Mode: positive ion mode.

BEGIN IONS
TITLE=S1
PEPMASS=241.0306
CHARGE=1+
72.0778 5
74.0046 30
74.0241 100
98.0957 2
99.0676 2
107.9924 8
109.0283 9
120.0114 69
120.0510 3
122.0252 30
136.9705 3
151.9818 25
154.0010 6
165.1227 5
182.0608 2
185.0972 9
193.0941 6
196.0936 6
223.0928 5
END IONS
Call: Cystine, C6H12N2O4S2, [M+H]+, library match (level 2). SMILES NC(CSSCC(N)C(=O)O)C(=O)O. (Organic acids and derivatives > Carboxylic acids and derivatives). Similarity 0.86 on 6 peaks. tR 57.8 min.
Peak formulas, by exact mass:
120.0114 C3H6NO2S+
74.0241 C2H4NO2+

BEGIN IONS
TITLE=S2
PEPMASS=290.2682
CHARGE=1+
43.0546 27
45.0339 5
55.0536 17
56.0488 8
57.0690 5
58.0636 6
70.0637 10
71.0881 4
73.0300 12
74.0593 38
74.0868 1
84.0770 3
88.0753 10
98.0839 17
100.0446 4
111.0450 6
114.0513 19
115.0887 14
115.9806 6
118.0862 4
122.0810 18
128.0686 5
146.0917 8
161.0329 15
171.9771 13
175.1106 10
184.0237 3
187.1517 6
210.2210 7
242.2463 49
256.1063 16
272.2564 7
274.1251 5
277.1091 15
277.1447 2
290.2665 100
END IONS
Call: The ion is C16H36NO3+. tR 56.6 min.
Peak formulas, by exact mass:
290.2665 C16H36NO3+ (precursor)
272.2564 C16H34NO2+ (H2O lost)
242.2463 C15H32NO+ (CH4O2 lost)
210.2210 C14H28N+ (C2H8O3 lost)
122.0810 C4H12NO3+
118.0862 C5H12NO2+
88.0753 C4H10NO+
74.0593 C3H8NO+
57.0690 C4H9+
56.0488 C3H6N+
55.0536 C4H7+
45.0339 C2H5O+
43.0546 C3H7+

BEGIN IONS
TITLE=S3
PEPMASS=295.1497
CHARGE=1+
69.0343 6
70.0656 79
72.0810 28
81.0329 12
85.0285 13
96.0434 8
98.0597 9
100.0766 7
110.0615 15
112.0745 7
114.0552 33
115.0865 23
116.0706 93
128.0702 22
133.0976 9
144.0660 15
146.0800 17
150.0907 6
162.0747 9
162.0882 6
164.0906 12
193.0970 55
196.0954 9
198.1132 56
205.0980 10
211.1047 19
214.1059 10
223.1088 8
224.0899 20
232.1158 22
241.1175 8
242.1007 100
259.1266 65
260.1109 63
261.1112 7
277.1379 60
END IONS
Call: Likely formula C11H22N2O7 ([M+H]+, ion C11H23N2O7+). Class: Carboxylic acids and derivatives. tR 57.8 min.
Peak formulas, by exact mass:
277.1379 C11H21N2O6+ (H2O lost)
260.1109 C11H18NO6+ (H2O + NH3 lost)
242.1007 C11H16NO5+ (2 H2O + NH3 lost)
241.1175 C11H17N2O4+ (3 H2O lost)
223.1088 C11H15N2O3+ (H8O4 lost)
214.1059 C10H16NO4+ (CH7NO3 lost)
205.0980 C11H13N2O2+ (H10O5 lost)
198.1132 C10H16NO3+ (CH7NO4 lost)
196.0954 C10H14NO3+ (CH9NO4 lost)
193.0970 C10H13N2O2+
164.0906 C6H14NO4+
150.0907 C9H12NO+
146.0800 C6H12NO3+
144.0660 C6H10NO3+
133.0976 C5H13N2O2+
128.0702 C6H10NO2+
116.0706 C5H10NO2+
115.0865 C5H11N2O+
114.0552 C5H8NO2+
112.0745 C6H10NO+
100.0766 C5H10NO+
98.0597 C5H8NO+
96.0434 C5H6NO+
85.0285 C4H5O2+
81.0329 C5H5O+
72.0810 C4H10N+
70.0656 C4H8N+
69.0343 C4H5O+
Candidates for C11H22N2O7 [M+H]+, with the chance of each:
NCCCC(NCC(=O)C(O)C(O)C(O)CO)C(=O)O (0.15)
NC(CCCNCC(=O)C(O)C(O)C(O)CO)C(=O)O (in silico) (0.12)
NC(CCCNCC1(O)OCC(O)C(O)C1O)C(=O)O (0.04)
not listed (0.69)

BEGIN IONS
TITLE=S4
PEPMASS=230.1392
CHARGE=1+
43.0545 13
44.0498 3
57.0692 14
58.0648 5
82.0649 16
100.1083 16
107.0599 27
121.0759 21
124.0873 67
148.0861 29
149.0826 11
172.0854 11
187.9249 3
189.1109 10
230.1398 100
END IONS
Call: The ion is C12H16N5+. Class: Diazines. tR 56.4 min.
Peak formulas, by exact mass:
230.1398 C12H16N5+ (precursor)
149.0826 C7H9N4+ (C5H7N lost)
148.0861 C8H10N3+ (C4H6N2 lost)
124.0873 C6H10N3+
121.0759 C7H9N2+
107.0599 C6H7N2+
82.0649 C5H8N+
58.0648 C3H8N+
57.0692 C4H9+
44.0498 C2H6N+
43.0545 C3H7+

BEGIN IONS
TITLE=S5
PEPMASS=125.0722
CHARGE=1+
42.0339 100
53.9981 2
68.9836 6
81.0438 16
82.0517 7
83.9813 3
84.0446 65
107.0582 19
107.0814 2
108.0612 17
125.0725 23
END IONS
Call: The ion is C6H9N2O+. tR 57.6 min.
Peak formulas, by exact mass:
84.0446 C4H6NO+ (C2H3N lost)
81.0438 C4H5N2+ (C2H4O lost)
42.0339 C2H4N+ (C4H5NO lost)

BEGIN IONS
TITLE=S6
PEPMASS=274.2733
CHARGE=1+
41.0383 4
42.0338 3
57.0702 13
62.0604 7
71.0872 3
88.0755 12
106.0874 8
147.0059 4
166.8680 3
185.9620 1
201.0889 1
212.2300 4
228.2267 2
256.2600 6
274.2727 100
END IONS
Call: Likely formula C16H35NO2 ([M+H]+, ion C16H36NO2+). tR 56.6 min.
Peak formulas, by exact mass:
274.2727 C16H36NO2+ (precursor)
88.0755 C4H10NO+
62.0604 C2H8NO+
57.0702 C4H9+
42.0338 C2H4N+
41.0383 C3H5+
Candidates, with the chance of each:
Lauryldiethanolamine, CCCCCCCCCCCCN(CCO)CCO as [M+H]+ (0.39)
Palmitic acid, CCCCCCCCCCCCCCCC(=O)O as [M+NH4]+ (0.05)
not listed (0.56)

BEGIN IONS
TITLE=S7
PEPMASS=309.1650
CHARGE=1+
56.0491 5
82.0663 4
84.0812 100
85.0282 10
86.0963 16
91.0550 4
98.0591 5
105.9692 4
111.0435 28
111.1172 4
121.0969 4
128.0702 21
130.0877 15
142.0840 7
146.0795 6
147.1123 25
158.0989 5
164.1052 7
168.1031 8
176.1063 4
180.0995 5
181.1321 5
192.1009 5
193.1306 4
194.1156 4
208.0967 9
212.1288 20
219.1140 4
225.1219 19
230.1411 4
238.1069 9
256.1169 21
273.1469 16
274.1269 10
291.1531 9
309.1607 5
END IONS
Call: Likely formula C12H24N2O7 ([M+H]+, ion C12H25N2O7+). tR 57.1 min.
Peak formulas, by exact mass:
291.1531 C12H23N2O6+ (H2O lost)
274.1269 C12H20NO6+ (H2O + NH3 lost)
256.1169 C12H18NO5+ (2 H2O + NH3 lost)
238.1069 C12H16NO4+ (H9NO3 lost)
225.1219 C11H17N2O3+ (CH8O4 lost)
219.1140 C12H15N2O2+ (H10O5 lost)
212.1288 C11H18NO3+ (CH7NO4 lost)
208.0967 C11H14NO3+
192.1009 C11H14NO2+
181.1321 C10H17N2O+
147.1123 C6H15N2O2+
128.0702 C6H10NO2+
121.0969 C4H13N2O2+
111.1172 C8H15+
111.0435 C6H7O2+
98.0591 C5H8NO+
86.0963 C5H12N+
85.0282 C4H5O2+
84.0812 C5H10N+
56.0491 C3H6N+
Candidates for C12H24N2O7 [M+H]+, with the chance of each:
fructosyl-lysine, NC(CCCCNCC(=O)C(O)C(O)C(O)CO)C(=O)O (0.27)
NCCCCC(NCC1(O)OC(CO)C(O)C1O)C(=O)O (0.06)
NC(CCCCNC1(CO)OC(CO)C(O)C1O)C(=O)O (0.04)
NC(CCCCNCC1(O)OCC(O)C(O)C1O)C(=O)O (0.04)
NCCCCC(NCC(=O)C(O)C(O)C(O)CO)C(=O)O (0.03)
not listed (0.56)

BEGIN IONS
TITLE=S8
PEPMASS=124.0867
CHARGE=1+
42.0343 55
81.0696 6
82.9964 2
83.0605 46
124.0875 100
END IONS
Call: The ion is C6H10N3+. Class: Organonitrogen compounds. tR 56.9 min.
Peak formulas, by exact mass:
124.0875 C6H10N3+ (precursor)
83.0605 C4H7N2+ (C2H3N lost)
42.0343 C2H4N+ (C4H6N2 lost)

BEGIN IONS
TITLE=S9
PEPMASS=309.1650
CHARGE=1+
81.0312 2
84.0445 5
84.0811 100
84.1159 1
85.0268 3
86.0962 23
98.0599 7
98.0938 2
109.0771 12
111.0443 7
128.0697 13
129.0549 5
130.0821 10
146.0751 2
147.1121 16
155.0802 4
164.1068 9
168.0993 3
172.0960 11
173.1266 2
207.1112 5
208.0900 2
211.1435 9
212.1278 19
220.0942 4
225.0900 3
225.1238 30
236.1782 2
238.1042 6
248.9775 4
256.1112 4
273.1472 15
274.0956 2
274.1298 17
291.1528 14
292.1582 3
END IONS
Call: Likely formula C12H24N2O7 ([M+H]+, ion C12H25N2O7+). tR 57.7 min.
Peak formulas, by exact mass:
291.1528 C12H23N2O6+ (H2O lost)
274.1298 C12H20NO6+ (H2O + NH3 lost)
225.1238 C11H17N2O3+ (CH8O4 lost)
212.1278 C11H18NO3+ (CH7NO4 lost)
211.1435 C11H19N2O2+ (CH6O5 lost)
207.1112 C11H15N2O2+
172.0960 C8H14NO3+
164.1068 C10H14NO+
147.1121 C6H15N2O2+
129.0549 C6H9O3+
128.0697 C6H10NO2+
111.0443 C6H7O2+
109.0771 C6H9N2+
98.0599 C5H8NO+
86.0962 C5H12N+
84.0811 C5H10N+
84.0445 C4H6NO+
Candidates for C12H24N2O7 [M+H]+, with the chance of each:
fructosyl-lysine, NC(CCCCNCC(=O)C(O)C(O)C(O)CO)C(=O)O (0.45)
NCCCCC(NCC(=O)C(O)C(O)C(O)CO)C(=O)O (0.05)
NCCCCC(NCC1(O)OC(CO)C(O)C1O)C(=O)O (0.04)
8,12-diamino-1,2,3,4,5-pentahydroxydodecane-6,7-dione, NCCCCC(N)C(=O)C(=O)C(O)C(O)C(O)C(O)CO (0.04)
NCCCCC(N)C(=O)OC(C=O)C(O)C(O)C(O)CO (0.03)
not listed (0.39)

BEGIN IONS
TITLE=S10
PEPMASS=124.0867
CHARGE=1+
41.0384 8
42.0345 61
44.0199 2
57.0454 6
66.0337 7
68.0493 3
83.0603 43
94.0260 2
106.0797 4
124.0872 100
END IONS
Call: The ion is C6H10N3+. tR 55.8 min.
Peak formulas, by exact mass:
124.0872 C6H10N3+ (precursor)
83.0603 C4H7N2+ (C2H3N lost)
68.0493 C4H6N+ (C2H4N2 lost)
66.0337 C4H4N+ (C2H6N2 lost)
57.0454 C2H5N2+ (C4H5N lost)
42.0345 C2H4N+ (C4H6N2 lost)
41.0384 C3H5+ (C3H5N3 lost)

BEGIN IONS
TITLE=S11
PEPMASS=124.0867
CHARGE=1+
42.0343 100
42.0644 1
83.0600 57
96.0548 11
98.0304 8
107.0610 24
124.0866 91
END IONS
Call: The ion is C6H10N3+. tR 57.4 min.
Peak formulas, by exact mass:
124.0866 C6H10N3+ (precursor)
107.0610 C6H7N2+ (NH3 lost)
96.0548 C4H6N3+ (C2H4 lost)
83.0600 C4H7N2+ (C2H3N lost)
42.0343 C2H4N+ (C4H6N2 lost)

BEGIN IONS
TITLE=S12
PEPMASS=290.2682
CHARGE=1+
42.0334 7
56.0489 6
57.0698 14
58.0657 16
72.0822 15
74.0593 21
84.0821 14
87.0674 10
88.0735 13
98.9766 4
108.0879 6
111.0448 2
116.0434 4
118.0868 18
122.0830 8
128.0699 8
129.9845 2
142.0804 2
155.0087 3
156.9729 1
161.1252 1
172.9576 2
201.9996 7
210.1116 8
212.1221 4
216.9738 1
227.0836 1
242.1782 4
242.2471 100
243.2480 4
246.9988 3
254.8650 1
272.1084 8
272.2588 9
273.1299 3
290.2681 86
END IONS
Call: The ion is C16H36NO3+. tR 56.6 min.
Peak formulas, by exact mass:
290.2681 C16H36NO3+ (precursor)
272.2588 C16H34NO2+ (H2O lost)
242.2471 C15H32NO+ (CH4O2 lost)
118.0868 C5H12NO2+
74.0593 C3H8NO+
58.0657 C3H8N+
57.0698 C4H9+
56.0489 C3H6N+
42.0334 C2H4N+

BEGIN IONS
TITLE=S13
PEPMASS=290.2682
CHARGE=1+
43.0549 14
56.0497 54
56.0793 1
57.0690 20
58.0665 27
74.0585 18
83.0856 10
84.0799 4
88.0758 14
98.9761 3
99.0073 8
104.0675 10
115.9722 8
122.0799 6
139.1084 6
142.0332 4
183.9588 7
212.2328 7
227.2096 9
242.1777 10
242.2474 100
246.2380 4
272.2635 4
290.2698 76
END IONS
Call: The ion is C16H36NO3+. tR 55.5 min.
Peak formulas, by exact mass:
290.2698 C16H36NO3+ (precursor)
242.2474 C15H32NO+ (CH4O2 lost)
88.0758 C4H10NO+
84.0799 C5H10N+
83.0856 C6H11+
57.0690 C4H9+
56.0497 C3H6N+
43.0549 C3H7+
Candidates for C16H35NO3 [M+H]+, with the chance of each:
N,N-bis(2-hydroxyethyl)dodecan-1-amine oxide, CCCCCCCCCCCC[N+]([O-])(CCO)CCO (0.52)
not listed (0.48)

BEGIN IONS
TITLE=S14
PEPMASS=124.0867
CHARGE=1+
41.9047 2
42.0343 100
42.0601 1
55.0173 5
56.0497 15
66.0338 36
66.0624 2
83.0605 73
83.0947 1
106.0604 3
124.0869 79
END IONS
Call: The ion is C6H10N3+. tR 57.4 min.
Peak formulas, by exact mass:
124.0869 C6H10N3+ (precursor)
83.0605 C4H7N2+ (C2H3N lost)
66.0338 C4H4N+ (C2H6N2 lost)
56.0497 C3H6N+ (C3H4N2 lost)
42.0343 C2H4N+ (C4H6N2 lost)

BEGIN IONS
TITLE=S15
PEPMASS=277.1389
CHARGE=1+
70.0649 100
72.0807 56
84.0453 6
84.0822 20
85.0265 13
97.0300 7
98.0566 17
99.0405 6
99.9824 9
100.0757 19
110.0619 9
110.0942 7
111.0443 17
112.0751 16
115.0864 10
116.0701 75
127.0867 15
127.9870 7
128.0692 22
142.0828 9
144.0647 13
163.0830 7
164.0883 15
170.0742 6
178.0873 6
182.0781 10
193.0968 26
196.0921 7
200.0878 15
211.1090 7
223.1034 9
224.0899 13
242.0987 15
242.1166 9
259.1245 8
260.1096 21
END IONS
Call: The ion is C11H21N2O6+. Class: Carboxylic acids and derivatives. tR 57.9 min.
Peak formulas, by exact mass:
224.0899 C11H14NO4+ (2 H2O + NH3 lost)
211.1090 C10H15N2O3+ (CH6O3 lost)
193.0968 C10H13N2O2+ (CH8O4 lost)
178.0873 C10H12NO2+ (CH9NO4 lost)
144.0647 C6H10NO3+
127.0867 C6H11N2O+
116.0701 C5H10NO2+
115.0864 C5H11N2O+
112.0751 C6H10NO+
111.0443 C6H7O2+
100.0757 C5H10NO+
84.0453 C4H6NO+
72.0807 C4H10N+
70.0649 C4H8N+
Candidates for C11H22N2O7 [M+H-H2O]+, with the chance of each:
NCCCC(NCC(=O)C(O)C(O)C(O)CO)C(=O)O (0.21)
NC(CCCNCC(=O)C(O)C(O)C(O)CO)C(=O)O (in silico) (0.04)
NC(CCCNCC1(O)OCC(O)C(O)C1O)C(=O)O (0.03)
not listed (0.72)

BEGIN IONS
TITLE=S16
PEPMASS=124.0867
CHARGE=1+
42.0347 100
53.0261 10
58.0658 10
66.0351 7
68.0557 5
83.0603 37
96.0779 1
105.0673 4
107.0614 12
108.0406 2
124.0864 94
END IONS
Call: The ion is C6H10N3+. tR 55.8 min.
Peak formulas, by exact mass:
124.0864 C6H10N3+ (precursor)
107.0614 C6H7N2+ (NH3 lost)
83.0603 C4H7N2+ (C2H3N lost)
58.0658 C3H8N+ (C3H2N2 lost)
42.0347 C2H4N+ (C4H6N2 lost)

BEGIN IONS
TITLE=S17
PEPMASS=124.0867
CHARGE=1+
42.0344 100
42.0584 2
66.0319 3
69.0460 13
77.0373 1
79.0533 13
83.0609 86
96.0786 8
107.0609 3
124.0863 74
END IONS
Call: The ion is C6H10N3+. tR 56.3 min.
Peak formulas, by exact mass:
124.0863 C6H10N3+ (precursor)
83.0609 C4H7N2+ (C2H3N lost)
42.0344 C2H4N+ (C4H6N2 lost)

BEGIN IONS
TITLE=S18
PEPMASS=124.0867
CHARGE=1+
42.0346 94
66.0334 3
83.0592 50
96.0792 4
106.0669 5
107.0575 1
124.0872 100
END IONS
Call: The ion is C6H10N3+. tR 56.9 min.
Peak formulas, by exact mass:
124.0872 C6H10N3+ (precursor)
83.0592 C4H7N2+ (C2H3N lost)
42.0346 C2H4N+ (C4H6N2 lost)

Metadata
Organism or sample type: Homo sapiens
Acquired on: 6545 Q-TOF LC/MS
Dose: 15 uL injection
Title: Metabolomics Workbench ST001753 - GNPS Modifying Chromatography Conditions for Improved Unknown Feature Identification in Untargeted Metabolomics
